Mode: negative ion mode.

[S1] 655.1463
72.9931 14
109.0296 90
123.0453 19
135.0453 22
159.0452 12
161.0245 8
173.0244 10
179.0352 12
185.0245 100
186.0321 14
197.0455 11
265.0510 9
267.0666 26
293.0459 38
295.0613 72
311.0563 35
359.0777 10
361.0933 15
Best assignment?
Likely formula C35H28O13 ([M-H]-, ion C35H27O13-). CE 27.5.
Assigned peaks: m/z 361.0933 C18H17O8- | m/z 359.0777 C18H15O8- | m/z 311.0563 C17H11O6- | m/z 295.0613 C17H11O5- | m/z 293.0459 C17H9O5- | m/z 267.0666 C16H11O4- | m/z 265.0510 C16H9O4- | m/z 197.0455 C9H9O5- | m/z 186.0321 C11H6O3-• | m/z 179.0352 C9H7O4- | m/z 161.0245 C9H5O3- | m/z 159.0452 C10H7O2- | m/z 135.0453 C8H7O2- | m/z 123.0453 C7H7O2- | m/z 109.0296 C6H5O2- | m/z 72.9931 C2HO3-

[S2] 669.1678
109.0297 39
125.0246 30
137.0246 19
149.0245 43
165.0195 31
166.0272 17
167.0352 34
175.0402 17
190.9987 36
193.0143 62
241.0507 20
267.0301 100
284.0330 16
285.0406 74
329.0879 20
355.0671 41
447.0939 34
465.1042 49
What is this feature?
Likely formula C29H34O18 ([M-H]-, ion C29H33O18-). CE 27.5.
Assigned peaks: m/z 465.1042 C21H21O12- | m/z 447.0939 C21H19O11- | m/z 355.0671 C15H15O10- | m/z 329.0879 C14H17O9- | m/z 285.0406 C15H9O6- | m/z 284.0330 C15H8O6-• | m/z 241.0507 C14H9O4- | m/z 193.0143 C9H5O5- | m/z 175.0402 C10H7O3- | m/z 167.0352 C8H7O4- | m/z 166.0272 C8H6O4-• | m/z 165.0195 C8H5O4- | m/z 149.0245 C8H5O3- | m/z 137.0246 C7H5O3- | m/z 125.0246 C6H5O3- | m/z 109.0297 C6H5O2-

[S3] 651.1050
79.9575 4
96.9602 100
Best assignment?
Unassigned. CE 27.5.

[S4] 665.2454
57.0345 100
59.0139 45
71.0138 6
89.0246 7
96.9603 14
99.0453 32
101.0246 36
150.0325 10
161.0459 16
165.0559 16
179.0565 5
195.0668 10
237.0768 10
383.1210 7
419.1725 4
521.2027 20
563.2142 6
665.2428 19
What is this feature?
Best ion formula, uncertain: C32H41O15-. CE 27.5.
Assigned peaks: m/z 665.2428 C32H41O15- (precursor) | m/z 563.2142 C28H35O12- | m/z 521.2027 C26H33O11- | m/z 419.1725 C22H27O8- | m/z 383.1210 C14H23O12- | m/z 237.0768 C12H13O5- | m/z 195.0668 C10H11O4- | m/z 179.0565 C6H11O6- | m/z 165.0559 C9H9O3- | m/z 161.0459 C6H9O5- | m/z 150.0325 C8H6O3-• | m/z 101.0246 C4H5O3- | m/z 99.0453 C5H7O2- | m/z 89.0246 C3H5O3- | m/z 71.0138 C3H3O2- | m/z 59.0139 C2H3O2- | m/z 57.0345 C3H5O-

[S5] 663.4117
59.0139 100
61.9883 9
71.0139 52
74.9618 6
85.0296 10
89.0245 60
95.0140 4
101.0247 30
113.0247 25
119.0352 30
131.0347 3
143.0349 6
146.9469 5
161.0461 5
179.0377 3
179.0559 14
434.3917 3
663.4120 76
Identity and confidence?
Composition C37H59O10-; not identified further. CE 27.5.
Assigned peaks: m/z 663.4120 C37H59O10- (precursor) | m/z 179.0559 C6H11O6- | m/z 161.0461 C6H9O5- | m/z 143.0349 C6H7O4- | m/z 119.0352 C4H7O4- | m/z 113.0247 C5H5O3- | m/z 101.0247 C4H5O3- | m/z 89.0245 C3H5O3- | m/z 85.0296 C4H5O2- | m/z 71.0139 C3H3O2- | m/z 59.0139 C2H3O2-

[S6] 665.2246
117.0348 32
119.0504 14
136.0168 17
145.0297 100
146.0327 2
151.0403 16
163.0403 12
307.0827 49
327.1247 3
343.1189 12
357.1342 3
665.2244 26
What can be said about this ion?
Likely formula C35H38O13 ([M-H]-, ion C35H37O13-). CE 27.5.
Assigned peaks: m/z 665.2244 C35H37O13- (precursor) | m/z 343.1189 C19H19O6- | m/z 307.0827 C15H15O7- | m/z 163.0403 C9H7O3- | m/z 151.0403 C8H7O3- | m/z 145.0297 C9H5O2- | m/z 136.0168 C7H4O3-• | m/z 119.0504 C8H7O- | m/z 117.0348 C8H5O-

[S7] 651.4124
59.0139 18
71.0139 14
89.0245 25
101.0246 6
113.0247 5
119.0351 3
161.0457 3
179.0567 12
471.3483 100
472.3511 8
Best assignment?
Composition C36H59O10-; not identified further. CE 27.5.
Assigned peaks: m/z 471.3483 C30H47O4- | m/z 179.0567 C6H11O6- | m/z 113.0247 C5H5O3- | m/z 101.0246 C4H5O3- | m/z 89.0245 C3H5O3- | m/z 71.0139 C3H3O2- | m/z 59.0139 C2H3O2-

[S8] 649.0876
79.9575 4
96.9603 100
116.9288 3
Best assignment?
No annotation. CE 27.5.

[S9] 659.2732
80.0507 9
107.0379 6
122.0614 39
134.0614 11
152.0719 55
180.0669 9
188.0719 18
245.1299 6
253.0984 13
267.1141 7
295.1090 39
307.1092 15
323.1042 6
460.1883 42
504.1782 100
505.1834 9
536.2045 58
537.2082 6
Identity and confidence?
Likely formula C35H40N4O9 ([M-H]-, ion C35H39N4O9-). Class: Tetrapyrroles and derivatives. CE 27.5.
Assigned peaks: m/z 536.2045 C28H30N3O8- | m/z 504.1782 C27H26N3O7- | m/z 460.1883 C26H26N3O5- | m/z 323.1042 C18H15N2O4- | m/z 307.1092 C18H15N2O3- | m/z 295.1090 C17H15N2O3- | m/z 267.1141 C16H15N2O2- | m/z 253.0984 C15H13N2O2- | m/z 245.1299 C14H17N2O2- | m/z 188.0719 C11H10NO2- | m/z 180.0669 C9H10NO3- | m/z 152.0719 C8H10NO2- | m/z 134.0614 C8H8NO- | m/z 122.0614 C7H8NO- | m/z 80.0507 C5H6N-
Possible structures for C35H40N4O9 [M-H]- (probability): C=CC1=C(C)C(C(O)c2[nH]c(C3c4[nH]c(Cc5[nH]c(C=O)c(C)c5CCO)c(C)c4C(=O)C3C(=O)OC)c(CCC(=O)O)c2C)NC1=O (in silico): 0.13 | other: 0.87

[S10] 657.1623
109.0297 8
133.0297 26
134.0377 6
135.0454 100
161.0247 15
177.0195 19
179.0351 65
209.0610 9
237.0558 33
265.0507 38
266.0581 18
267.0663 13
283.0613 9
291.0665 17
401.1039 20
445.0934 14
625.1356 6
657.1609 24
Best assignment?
Likely formula C35H30O13 ([M-H]-, ion C35H29O13-). CE 27.5.
Assigned peaks: m/z 657.1609 C35H29O13- (precursor) | m/z 625.1356 C34H25O12- loss of CH4O | m/z 445.0934 C25H17O8- | m/z 401.1039 C24H17O6- | m/z 291.0665 C18H11O4- | m/z 283.0613 C16H11O5- | m/z 267.0663 C16H11O4- | m/z 266.0581 C16H10O4-• | m/z 265.0507 C16H9O4- | m/z 237.0558 C15H9O3- | m/z 209.0610 C14H9O2- | m/z 179.0351 C9H7O4- | m/z 177.0195 C9H5O4- | m/z 161.0247 C9H5O3- | m/z 135.0454 C8H7O2- | m/z 133.0297 C8H5O2- | m/z 109.0297 C6H5O2-

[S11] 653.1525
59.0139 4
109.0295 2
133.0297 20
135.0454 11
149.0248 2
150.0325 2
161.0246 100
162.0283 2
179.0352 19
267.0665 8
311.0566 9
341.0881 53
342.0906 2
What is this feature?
Likely formula C32H30O15 ([M-H]-, ion C32H29O15-). CE 27.5.
Assigned peaks: m/z 341.0881 C15H17O9- | m/z 311.0566 C17H11O6- | m/z 267.0665 C16H11O4- | m/z 179.0352 C9H7O4- | m/z 161.0246 C9H5O3- | m/z 135.0454 C8H7O2- | m/z 133.0297 C8H5O2- | m/z 59.0139 C2H3O2-

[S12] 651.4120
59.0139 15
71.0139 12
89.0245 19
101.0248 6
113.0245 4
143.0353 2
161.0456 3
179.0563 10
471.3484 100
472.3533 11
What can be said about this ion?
Composition C36H59O10-; not identified further. CE 27.5.
Assigned peaks: m/z 471.3484 C30H47O4- | m/z 179.0563 C6H11O6- | m/z 101.0248 C4H5O3- | m/z 89.0245 C3H5O3- | m/z 71.0139 C3H3O2- | m/z 59.0139 C2H3O2-

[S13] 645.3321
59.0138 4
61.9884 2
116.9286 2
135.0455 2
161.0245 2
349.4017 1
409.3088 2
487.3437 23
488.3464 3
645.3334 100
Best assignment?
Unassigned. CE 27.5.

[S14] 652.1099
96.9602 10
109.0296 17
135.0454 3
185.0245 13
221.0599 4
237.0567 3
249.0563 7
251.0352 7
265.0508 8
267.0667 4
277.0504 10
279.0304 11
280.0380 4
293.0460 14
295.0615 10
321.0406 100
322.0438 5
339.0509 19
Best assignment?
No annotation. CE 27.5.

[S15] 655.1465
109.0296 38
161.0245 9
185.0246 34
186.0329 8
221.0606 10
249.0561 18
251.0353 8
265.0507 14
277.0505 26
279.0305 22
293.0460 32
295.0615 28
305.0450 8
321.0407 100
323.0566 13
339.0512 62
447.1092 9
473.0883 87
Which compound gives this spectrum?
Likely formula C35H28O13 ([M-H]-, ion C35H27O13-). CE 27.5.
Assigned peaks: m/z 473.0883 C26H17O9- | m/z 447.1092 C25H19O8- | m/z 339.0512 C18H11O7- | m/z 323.0566 C18H11O6- | m/z 295.0615 C17H11O5- | m/z 293.0460 C17H9O5- | m/z 277.0505 C17H9O4- | m/z 265.0507 C16H9O4- | m/z 249.0561 C16H9O3- | m/z 221.0606 C15H9O2- | m/z 161.0245 C9H5O3- | m/z 109.0296 C6H5O2-

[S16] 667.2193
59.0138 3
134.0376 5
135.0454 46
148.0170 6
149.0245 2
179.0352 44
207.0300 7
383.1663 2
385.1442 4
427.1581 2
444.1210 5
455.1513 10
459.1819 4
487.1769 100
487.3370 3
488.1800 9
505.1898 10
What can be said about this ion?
No confident match or formula. CE 27.5.

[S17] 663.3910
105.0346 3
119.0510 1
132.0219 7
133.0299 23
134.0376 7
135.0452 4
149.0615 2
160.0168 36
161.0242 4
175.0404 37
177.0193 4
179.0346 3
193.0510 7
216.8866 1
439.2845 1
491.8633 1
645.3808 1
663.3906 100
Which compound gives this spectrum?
Likely formula C40H56O8 ([M-H]-, ion C40H55O8-). CE 27.5.
Assigned peaks: m/z 663.3906 C40H55O8- (precursor) | m/z 193.0510 C10H9O4- | m/z 179.0346 C9H7O4- | m/z 177.0193 C9H5O4- | m/z 175.0404 C10H7O3- | m/z 161.0242 C9H5O3- | m/z 149.0615 C9H9O2- | m/z 135.0452 C8H7O2- | m/z 134.0376 C8H6O2-• | m/z 133.0299 C8H5O2- | m/z 105.0346 C7H5O-
Possible structures for C40H56O8 [M-H]- (probability): 3-O-trans-Feruloyleuscaphic acid, COc1cc(C=CC(=O)OC2C(O)CC3(C)C(CCC4(C)C3CC=C3C5C(C(=O)O)(CCC(C)C5(C)O)CCC34C)C2(C)C)ccc1O: 0.08 | COc1cc(C=CC(=O)OCC2(C)C(O)CCC3(C)C2CCC2(C)C3CC=C3C4C(C(=O)O)(CCC(C)C4(C)O)CCC32C)ccc1O: 0.04 | other: 0.88

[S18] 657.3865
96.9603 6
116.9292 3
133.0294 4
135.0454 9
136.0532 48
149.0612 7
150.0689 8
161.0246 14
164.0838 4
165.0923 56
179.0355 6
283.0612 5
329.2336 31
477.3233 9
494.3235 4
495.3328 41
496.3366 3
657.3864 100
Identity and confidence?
Likely formula C34H58O12 ([M-H]-, ion C34H57O12-). CE 27.5.
Assigned peaks: m/z 657.3864 C34H57O12- (precursor) | m/z 495.3328 C28H47O7- | m/z 477.3233 C28H45O6- | m/z 329.2336 C18H33O5- | m/z 283.0612 C16H11O5- | m/z 179.0355 C9H7O4- | m/z 165.0923 C10H13O2- | m/z 161.0246 C9H5O3- | m/z 150.0689 C9H10O2-• | m/z 149.0612 C9H9O2- | m/z 136.0532 C8H8O2-• | m/z 135.0454 C8H7O2- | m/z 133.0294 C8H5O2-

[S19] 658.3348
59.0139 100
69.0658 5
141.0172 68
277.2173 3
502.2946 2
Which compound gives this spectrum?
Unknown. CE 27.5.

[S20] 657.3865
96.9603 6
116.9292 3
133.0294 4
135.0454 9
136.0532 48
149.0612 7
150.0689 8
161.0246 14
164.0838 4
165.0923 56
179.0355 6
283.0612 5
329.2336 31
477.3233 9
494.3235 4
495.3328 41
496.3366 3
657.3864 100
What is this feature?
Likely formula C34H58O12 ([M-H]-, ion C34H57O12-). CE 27.5.
Assigned peaks: m/z 657.3864 C34H57O12- (precursor) | m/z 495.3328 C28H47O7- | m/z 477.3233 C28H45O6- | m/z 329.2336 C18H33O5- | m/z 283.0612 C16H11O5- | m/z 179.0355 C9H7O4- | m/z 165.0923 C10H13O2- | m/z 161.0246 C9H5O3- | m/z 150.0689 C9H10O2-• | m/z 149.0612 C9H9O2- | m/z 136.0532 C8H8O2-• | m/z 135.0454 C8H7O2- | m/z 133.0294 C8H5O2-

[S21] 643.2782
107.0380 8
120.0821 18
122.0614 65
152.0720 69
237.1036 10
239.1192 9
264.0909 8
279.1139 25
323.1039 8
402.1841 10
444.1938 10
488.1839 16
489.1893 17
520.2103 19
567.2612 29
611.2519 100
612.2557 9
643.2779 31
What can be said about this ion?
Likely formula C35H40N4O8 ([M-H]-, ion C35H39N4O8-). Class: Tetrapyrroles and derivatives. CE 27.5.
Assigned peaks: m/z 643.2779 C35H39N4O8- (precursor) | m/z 611.2519 C34H35N4O7- loss of CH4O | m/z 567.2612 C33H35N4O5- loss of C2H4O3 | m/z 520.2103 C28H30N3O7- | m/z 488.1839 C27H26N3O6- | m/z 444.1938 C26H26N3O4- | m/z 323.1039 C18H15N2O4- | m/z 279.1139 C17H15N2O2- | m/z 239.1192 C15H15N2O- | m/z 237.1036 C15H13N2O- | m/z 152.0720 C8H10NO2- | m/z 122.0614 C7H8NO- | m/z 120.0821 C8H10N-
Possible structures for C35H40N4O8 [M-H]- (probability): C=CC1=C(C)C(Cc2[nH]c(C3c4[nH]c(Cc5[nH]c(C=O)c(C)c5CCO)c(C)c4C(=O)C3C(=O)OC)c(CCC(=O)O)c2C)NC1=O: 0.29 | other: 0.71

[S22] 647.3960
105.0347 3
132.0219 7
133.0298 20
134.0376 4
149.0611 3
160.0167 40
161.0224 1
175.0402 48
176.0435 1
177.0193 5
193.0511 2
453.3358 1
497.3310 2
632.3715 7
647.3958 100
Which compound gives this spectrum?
Likely formula C40H56O7 ([M-H]-, ion C40H55O7-). Class: Prenol lipids. CE 27.5.
Assigned peaks: m/z 647.3958 C40H55O7- (precursor) | m/z 632.3715 C39H52O7-• | m/z 177.0193 C9H5O4- | m/z 175.0402 C10H7O3- | m/z 149.0611 C9H9O2- | m/z 133.0298 C8H5O2- | m/z 105.0347 C7H5O-
Possible structures for C40H56O7 [M-H]- (probability): Eucalyptolic acid, COc1cc(C=CC(=O)OC2C(O)CC3(C)C(CCC4(C)C3CC=C3C5CC(C)(C)CCC5(C(=O)O)CCC34C)C2(C)C)ccc1O: 0.07 | COc1ccc(C=CC(=O)OC2C(O)CC3(C)C(CCC4(C)C3CC=C3C5C(C)C(C)CCC5(C(=O)O)CCC34C)C2(C)C)cc1O: 0.03 | other: 0.90

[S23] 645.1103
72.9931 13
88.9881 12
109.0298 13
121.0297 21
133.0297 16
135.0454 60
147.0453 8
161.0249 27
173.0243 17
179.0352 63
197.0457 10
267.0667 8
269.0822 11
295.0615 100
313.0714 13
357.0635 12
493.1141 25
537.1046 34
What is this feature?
Best ion formula, uncertain: C29H25O17-. CE 27.5.
Assigned peaks: m/z 537.1046 C27H21O12- | m/z 493.1141 C26H21O10- | m/z 313.0714 C17H13O6- | m/z 295.0615 C17H11O5- | m/z 269.0822 C16H13O4- | m/z 267.0667 C16H11O4- | m/z 197.0457 C9H9O5- | m/z 179.0352 C9H7O4- | m/z 161.0249 C9H5O3- | m/z 147.0453 C9H7O2- | m/z 135.0454 C8H7O2- | m/z 133.0297 C8H5O2- | m/z 121.0297 C7H5O2- | m/z 109.0298 C6H5O2- | m/z 88.9881 C2HO4- | m/z 72.9931 C2HO3-

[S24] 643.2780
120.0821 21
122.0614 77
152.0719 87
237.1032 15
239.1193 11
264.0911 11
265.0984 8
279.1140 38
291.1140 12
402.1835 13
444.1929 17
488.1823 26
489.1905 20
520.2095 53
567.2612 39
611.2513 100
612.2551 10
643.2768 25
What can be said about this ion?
Likely formula C35H40N4O8 ([M-H]-, ion C35H39N4O8-). Class: Tetrapyrroles and derivatives. CE 27.5.
Assigned peaks: m/z 643.2768 C35H39N4O8- (precursor) | m/z 611.2513 C34H35N4O7- loss of CH4O | m/z 567.2612 C33H35N4O5- loss of C2H4O3 | m/z 520.2095 C28H30N3O7- | m/z 489.1905 C27H27N3O6-• | m/z 488.1823 C27H26N3O6- | m/z 444.1929 C26H26N3O4- | m/z 402.1835 C24H24N3O3- | m/z 291.1140 C18H15N2O2- | m/z 279.1140 C17H15N2O2- | m/z 265.0984 C16H13N2O2- | m/z 264.0911 C16H12N2O2-• | m/z 239.1193 C15H15N2O- | m/z 237.1032 C15H13N2O- | m/z 152.0719 C8H10NO2- | m/z 122.0614 C7H8NO- | m/z 120.0821 C8H10N-
Possible structures for C35H40N4O8 [M-H]- (probability): C=CC1=C(C)C(Cc2[nH]c(C3c4[nH]c(Cc5[nH]c(C=O)c(C)c5CCO)c(C)c4C(=O)C3C(=O)OC)c(CCC(=O)O)c2C)NC1=O: 0.29 | other: 0.71

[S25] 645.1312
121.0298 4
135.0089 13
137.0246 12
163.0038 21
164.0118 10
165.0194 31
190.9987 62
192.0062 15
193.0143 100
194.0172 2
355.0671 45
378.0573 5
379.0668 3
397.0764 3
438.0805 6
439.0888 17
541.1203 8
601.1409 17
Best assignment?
Ion C26H29O19-; neutral C26H30O19, RDBE 12; structure open. CE 27.5.
Assigned peaks: m/z 601.1409 C25H29O17- loss of CO2 | m/z 541.1203 C23H25O15- | m/z 439.0888 C19H19O12- | m/z 355.0671 C15H15O10- | m/z 193.0143 C9H5O5- | m/z 165.0194 C8H5O4- | m/z 137.0246 C7H5O3-

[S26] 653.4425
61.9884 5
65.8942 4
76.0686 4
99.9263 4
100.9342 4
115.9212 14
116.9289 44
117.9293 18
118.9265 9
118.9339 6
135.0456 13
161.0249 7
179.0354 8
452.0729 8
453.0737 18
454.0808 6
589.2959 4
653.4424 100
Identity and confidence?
Unassigned. CE 27.5.

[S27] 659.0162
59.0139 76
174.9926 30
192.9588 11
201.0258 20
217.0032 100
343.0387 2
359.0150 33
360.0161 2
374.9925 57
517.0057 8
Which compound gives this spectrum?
No annotation. CE 27.5.

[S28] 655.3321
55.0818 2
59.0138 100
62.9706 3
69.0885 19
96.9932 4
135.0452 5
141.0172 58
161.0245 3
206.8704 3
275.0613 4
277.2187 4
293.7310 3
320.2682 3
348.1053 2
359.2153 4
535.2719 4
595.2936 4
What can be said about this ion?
No confident match or formula. CE 27.5.

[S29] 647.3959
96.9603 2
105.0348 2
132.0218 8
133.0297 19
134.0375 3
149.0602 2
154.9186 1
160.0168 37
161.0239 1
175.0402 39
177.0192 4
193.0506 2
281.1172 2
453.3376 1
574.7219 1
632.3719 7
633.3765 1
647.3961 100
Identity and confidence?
Likely formula C40H56O7 ([M-H]-, ion C40H55O7-). Class: Prenol lipids. CE 27.5.
Assigned peaks: m/z 647.3961 C40H55O7- (precursor) | m/z 632.3719 C39H52O7-• | m/z 193.0506 C10H9O4- | m/z 177.0192 C9H5O4- | m/z 175.0402 C10H7O3- | m/z 149.0602 C9H9O2- | m/z 133.0297 C8H5O2- | m/z 105.0348 C7H5O-
Possible structures for C40H56O7 [M-H]- (probability): Eucalyptolic acid, COc1cc(C=CC(=O)OC2C(O)CC3(C)C(CCC4(C)C3CC=C3C5CC(C)(C)CCC5(C(=O)O)CCC34C)C2(C)C)ccc1O: 0.07 | COc1ccc(C=CC(=O)OC2C(O)CC3(C)C(CCC4(C)C3CC=C3C5C(C)C(C)CCC5(C(=O)O)CCC34C)C2(C)C)cc1O: 0.03 | other: 0.90
